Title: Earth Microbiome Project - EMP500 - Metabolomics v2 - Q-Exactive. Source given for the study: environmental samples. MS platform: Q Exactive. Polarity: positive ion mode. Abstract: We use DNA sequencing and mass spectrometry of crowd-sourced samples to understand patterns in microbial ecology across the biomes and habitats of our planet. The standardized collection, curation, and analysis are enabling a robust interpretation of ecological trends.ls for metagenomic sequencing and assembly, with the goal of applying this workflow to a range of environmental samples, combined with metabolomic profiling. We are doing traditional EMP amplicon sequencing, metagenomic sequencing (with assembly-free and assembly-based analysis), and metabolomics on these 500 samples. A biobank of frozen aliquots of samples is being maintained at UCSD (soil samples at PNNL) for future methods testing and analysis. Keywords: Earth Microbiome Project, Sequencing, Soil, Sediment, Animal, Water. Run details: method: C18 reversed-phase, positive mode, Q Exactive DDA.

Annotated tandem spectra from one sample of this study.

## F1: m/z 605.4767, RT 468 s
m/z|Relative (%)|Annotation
67.0545|63|C5H7+
69.0702|20|C5H9+
79.0544|38|C6H7+
81.0700|100|C6H9+
93.0698|48|C7H9+
95.0854|95|C7H11+
107.0857|31|C8H11+
109.1011|53|C8H13+
119.0855|19|C9H11+
121.1009|63|
133.1013|29|
135.1165|40|
147.1168|27|
159.1166|22|C12H15+
Call: Ion formula probably C37H65O6+. Estimated probability 0.53.

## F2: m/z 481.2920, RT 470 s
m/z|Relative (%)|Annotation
57.0703|2|C4H9+
67.0546|1|
67.0687|1|
81.0700|2|C6H9+
95.0856|2|C7H11+
109.1009|2|C8H13+
121.1014|3|
133.1009|2|
135.1167|2|
355.2241|33|C21H32NaO3+
481.2918|100|C28H42NaO5+ precursor
Call: Ion C28H42NaO5+, likely [M+Na]+ of C28H42O5; structure open. Estimated probability 0.92.

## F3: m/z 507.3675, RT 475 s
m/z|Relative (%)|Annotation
67.0545|12|C5H7+
81.0336|100|C5H5O+
81.0699|21|C6H9+
91.0542|47|C7H7+
95.0491|27|C6H7O+
95.0854|23|C7H11+
123.0439|23|C7H7O2+
137.0596|27|C8H9O2+
141.0544|36|C7H9O3+
147.0437|14|C9H7O2+
165.0544|94|C9H9O3+
429.3373|19|C28H45O3+
447.3463|25|C28H47O4+
507.3613|36|
Call: The ion is C30H51O6+. Estimated probability 0.92.

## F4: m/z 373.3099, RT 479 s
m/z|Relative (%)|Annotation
81.0700|66|C6H9+
93.0698|26|C7H9+
95.0854|82|C7H11+
107.0854|50|C8H11+
109.1011|51|C8H13+
121.1011|62|
135.1166|86|
147.1166|23|
149.1323|72|
163.1479|36|C12H19+
177.1272|26|C12H17O+
189.1635|20|C14H21+
323.2725|26|C24H35+
373.3097|100|C25H41O2+ precursor
Call: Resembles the [M+H-H2O]+ spectrum of Lithocholic acid (CC(CCC(=O)O)C1CCC2C3CCC4CC(O)CCC4(C)C3CCC12C, m/z 359.2945); the precursor differs by +CH2. 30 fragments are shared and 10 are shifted. That gives C25H41O2+. Likely change: one more CH2 (methylated form or homolog).

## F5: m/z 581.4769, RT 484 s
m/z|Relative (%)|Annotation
67.0545|35|C5H7+
69.0701|34|C5H9+
81.0700|71|C6H9+
83.0855|34|C6H11+
95.0855|72|C7H11+
97.1012|43|C7H13+
109.1011|53|C8H13+
121.1011|45|
123.1167|29|
135.1165|47|
147.1166|30|
217.1948|57|C16H25+
235.2053|56|C16H27O+
279.2315|100|C18H31O2+
Call: The ion is C35H65O6+. This ion alone may not settle the call. Estimated probability 0.96.

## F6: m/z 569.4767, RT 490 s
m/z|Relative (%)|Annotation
81.0700|47|C6H9+
95.0855|55|C7H11+
105.0698|56|C8H9+
107.0854|59|C8H11+
119.0854|100|C9H11+
121.1011|56|
133.1010|87|
135.1166|57|
145.1010|65|C11H13+
159.1167|48|C12H15+
165.0909|58|C10H13O2+
173.1322|47|C13H17+
175.1479|58|C13H19+
221.1534|74|C14H21O2+
Call: Ion C34H65O6+; neutral C34H64O6, RDBE 3; structure open.

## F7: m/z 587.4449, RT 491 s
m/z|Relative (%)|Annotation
81.0700|53|C6H9+
93.0699|57|C7H9+
95.0855|75|C7H11+
105.0698|55|C8H9+
107.0855|65|C8H11+
119.0855|100|C9H11+
121.1011|72|
133.1011|100|
145.1011|59|C11H13+
151.0753|68|C9H11O2+
165.0910|83|C10H13O2+
175.1480|75|C13H19+
207.1377|59|C13H19O2+
221.1535|94|C14H21O2+
Call: Ion formula probably C40H59O3+. This ion alone may not settle the call. Estimated probability 0.87.

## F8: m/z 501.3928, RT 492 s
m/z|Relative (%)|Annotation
56.0814|7|
69.0700|9|C5H9+
93.0696|11|C7H9+
95.0855|9|C7H11+
105.0697|10|C8H9+
109.1008|17|C8H13+
121.1011|13|
133.1017|8|
135.1165|14|
201.1630|12|C15H21+
233.1892|9|C16H25O+
398.0463|8|
423.3650|13|
441.3717|100|C30H49O2+
Call: The ion is C32H53O4+. Estimated probability 1.00.

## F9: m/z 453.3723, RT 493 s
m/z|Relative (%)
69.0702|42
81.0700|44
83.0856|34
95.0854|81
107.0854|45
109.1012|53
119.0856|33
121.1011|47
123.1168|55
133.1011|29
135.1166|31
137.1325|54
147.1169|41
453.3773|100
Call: No confident match or formula.

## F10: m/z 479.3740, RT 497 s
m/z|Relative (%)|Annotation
69.0701|32|C5H9+
81.0699|23|C6H9+
83.0856|24|C6H11+
95.0855|26|C7H11+
97.1011|19|C7H13+
109.1011|21|C8H13+
123.1166|15|
139.0752|49|C8H11O2+
151.0751|24|C9H11O2+
165.0546|13|C9H9O3+
167.0701|16|C9H11O3+
177.0909|100|C11H13O2+
443.3509|23|C29H47O3+
461.3618|38|C29H49O4+
Call: The ion is C29H51O5+. Likely class: Prenol lipids. Estimated probability 0.98.

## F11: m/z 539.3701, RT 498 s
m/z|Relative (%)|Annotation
67.0544|3|
81.0697|4|C6H9+
83.0103|3|C2H4NaO2+
90.9767|4|
95.0852|5|C7H11+
107.0854|3|C8H11+
109.1013|10|C8H13+
149.0935|9|C8H14NaO+
149.1319|3|
471.3432|8|C28H48NaO4+
479.2787|4|
479.3490|71|C30H48NaO3+
480.3524|2|
539.3691|100|C32H52NaO5+ precursor
Call: Ion C32H52NaO5+, likely [M+Na]+ of C32H52O5; structure open. Estimated probability 0.94.

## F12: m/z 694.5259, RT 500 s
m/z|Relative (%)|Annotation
60.0448|23|C2H6NO+
67.0544|25|C5H7+
81.0700|36|C6H9+
82.0653|30|C5H8N+
93.0698|14|C7H9+
95.0855|26|C7H11+
105.0698|24|C8H9+
109.1011|14|C8H13+
117.0696|22|C9H9+
119.0856|15|C9H11+
131.0856|30|C10H11+
243.2106|28|C18H27+
260.2371|100|C18H30N+
261.2214|20|C18H29O+
Call: [M+H]+ of HexCer 34:4;O2, C40H71NO8. Estimated probability 0.91.

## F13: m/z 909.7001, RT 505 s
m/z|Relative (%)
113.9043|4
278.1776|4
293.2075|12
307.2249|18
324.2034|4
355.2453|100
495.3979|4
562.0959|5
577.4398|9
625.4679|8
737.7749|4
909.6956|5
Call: No confident match or formula.

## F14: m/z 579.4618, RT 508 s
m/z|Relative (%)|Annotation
67.0545|38|C5H7+
69.0701|43|C5H9+
81.0700|60|C6H9+
83.0856|40|C6H11+
93.0698|34|C7H9+
95.0854|60|C7H11+
97.1012|53|C7H13+
109.1011|39|C8H13+
121.1010|85|
135.1167|81|
217.1950|95|C16H25+
235.2056|100|C16H27O+
253.2158|42|C16H29O2+
285.2420|47|C17H33O3+
Call: Ion formula probably C35H63O6+. Estimated probability 0.76.

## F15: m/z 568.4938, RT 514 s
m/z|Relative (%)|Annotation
60.0448|100|C2H6NO+
67.0546|33|C5H7+
69.0702|19|C5H9+
81.0700|36|C6H9+
83.0857|23|C6H11+
95.0855|30|C7H11+
107.0858|19|C8H11+
109.1012|18|C8H13+
260.2371|41|C18H30N+
261.2210|37|C18H29O+
272.2586|17|C16H34NO2+
278.2476|36|C18H32NO+
296.2581|25|C18H34NO2+
550.4832|64|C34H64NO4+
Call: Best formula C34H65NO5 as [M+H]+; not identified further.

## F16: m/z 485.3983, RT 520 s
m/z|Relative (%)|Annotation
81.0700|33|C6H9+
95.0854|67|C7H11+
107.0854|36|C8H11+
109.1011|100|C8H13+
121.1011|45|
123.1167|57|
135.1166|59|
147.1166|58|
161.1322|38|C12H17+
189.1635|54|C14H21+
203.1794|32|C15H23+
207.1740|56|C14H23O+
217.1949|99|C16H25+
407.3669|31|C30H47+
Call: Ion C32H53O3+, likely [M+H]+ of C32H52O3; structure open. Likely class: Prenol lipids. Estimated probability 0.93.
Ranked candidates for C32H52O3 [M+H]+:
CC(=O)OC1CCC2(C)C(CCC3(C)C2CCC2C4C5OCC4(CCC5(C)C)CCC23C)C1(C)C 0.07
CC(=O)OC1CCC2(C)C3=C(CCC2C1(C)C)C1(C)CCC(C(C)CCC(=O)C(C)C)C1(C)CC3 0.06
CC(=O)OC1CCC23CC24CCC2(C)C(C(C)CCC(=O)C(C)C)CCC2(C)C4CCC3C1(C)C 0.03
CC(=O)OC1CC(C)(C)C2CCC3(C)C(CCC4C5C6OCC5(CCC6(C)C)CCC43C)C2(C)C1 0.03
not listed 0.81

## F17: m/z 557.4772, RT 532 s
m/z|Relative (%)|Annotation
69.0701|52|C5H9+
81.0700|44|C6H9+
83.0856|48|C6H11+
95.0855|49|C7H11+
97.1011|63|C7H13+
109.1009|28|C8H13+
111.1167|29|C8H15+
121.1011|43|
135.1167|46|
161.1325|26|C12H17+
217.1951|100|C16H25+
235.2053|91|C16H27O+
253.2157|40|C16H29O2+
285.2420|40|C17H33O3+
Call: Ion formula probably C33H65O6+. This ion alone may not settle the call. Estimated probability 0.67.

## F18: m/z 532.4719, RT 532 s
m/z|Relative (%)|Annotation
67.0545|38|C5H7+
79.0545|13|C6H7+
81.0700|33|C6H9+
82.0652|26|C5H8N+
95.0855|32|C7H11+
109.1011|23|C8H13+
117.0698|15|C9H9+
119.0853|12|C9H11+
131.0853|14|C10H11+
145.1011|14|C11H13+
159.1165|14|C12H15+
243.2108|25|C18H27+
260.2371|100|C18H30N+
272.2581|15|C16H34NO2+
Call: The ion is C34H62NO3+. Estimated probability 0.96.

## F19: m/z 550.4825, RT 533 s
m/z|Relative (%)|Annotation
60.0449|24|C2H6NO+
67.0545|30|C5H7+
79.0544|15|C6H7+
81.0700|30|C6H9+
82.0652|26|C5H8N+
95.0856|34|C7H11+
109.1012|22|C8H13+
131.0855|19|C10H11+
145.1011|20|C11H13+
243.2108|34|C18H27+
260.2371|100|C18H30N+
261.2209|17|C18H29O+
272.2578|17|C16H34NO2+
278.2477|21|C18H32NO+
Call: The ion is C34H64NO4+. Likely class: Fatty Acyls. Estimated probability 1.00.

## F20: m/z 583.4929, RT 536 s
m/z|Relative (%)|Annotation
69.0702|52|C5H9+
81.0699|47|C6H9+
83.0856|47|C6H11+
95.0855|63|C7H11+
97.1011|68|C7H13+
109.1011|33|C8H13+
111.1168|33|C8H15+
121.1011|50|
135.1166|61|
147.1165|38|
217.1949|91|C16H25+
235.2054|100|C16H27O+
253.2160|46|C16H29O2+
285.2419|45|C17H33O3+
Call: Level 4: C35H66O6 | [M+H]+.

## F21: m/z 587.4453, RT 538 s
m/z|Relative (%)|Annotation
81.0700|55|C6H9+
93.0698|60|C7H9+
95.0855|69|C7H11+
107.0855|69|C8H11+
119.0855|100|C9H11+
121.1011|76|
133.1011|78|
135.1168|57|
145.1012|64|C11H13+
159.1169|57|C12H15+
165.0910|69|C10H13O2+
175.1482|68|C13H19+
221.1535|95|C14H21O2+
587.4453|58|C40H59O3+ precursor
Call: Ion formula probably C40H59O3+. This ion alone may not settle the call. Estimated probability 0.75.

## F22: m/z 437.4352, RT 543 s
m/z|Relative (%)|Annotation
57.0703|28|C4H9+
67.0547|31|C5H7+
69.0701|78|C5H9+
81.0700|90|C6H9+
83.0856|73|C6H11+
93.0698|29|C7H9+
95.0854|100|C7H11+
97.1011|51|C7H13+
107.0855|26|C8H11+
109.1012|71|C8H13+
111.1167|31|C8H15+
121.1010|25|
123.1167|26|
135.1166|47|
Call: The ion is C29H57O2+. Estimated probability 0.98.

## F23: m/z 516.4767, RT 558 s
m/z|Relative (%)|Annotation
57.0702|6|C4H9+
67.0545|13|C5H7+
81.0700|8|C6H9+
95.0856|13|C7H11+
105.0698|7|C8H9+
109.1010|7|C8H13+
113.9972|6|
131.0865|7|
199.0654|7|
248.2357|9|
260.2369|26|C18H30N+
262.2526|100|C18H32N+
410.6913|6|
516.4755|17|C34H62NO2+ precursor
Call: Ion formula probably C34H62NO2+. Estimated probability 0.89.

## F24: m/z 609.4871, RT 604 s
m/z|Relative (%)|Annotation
57.0704|4|C4H9+
69.0702|3|
111.0439|10|C6H7O2+
135.1165|4|
156.1649|3|
163.1114|4|C11H15O+
165.0910|100|C10H13O2+
175.0761|3|
181.1220|19|C11H17O2+
203.1067|10|C13H15O2+
217.1232|5|
272.7441|3|
528.6246|3|
586.7023|3|
Call: The ion is C40H65O4+. Estimated probability 0.92.
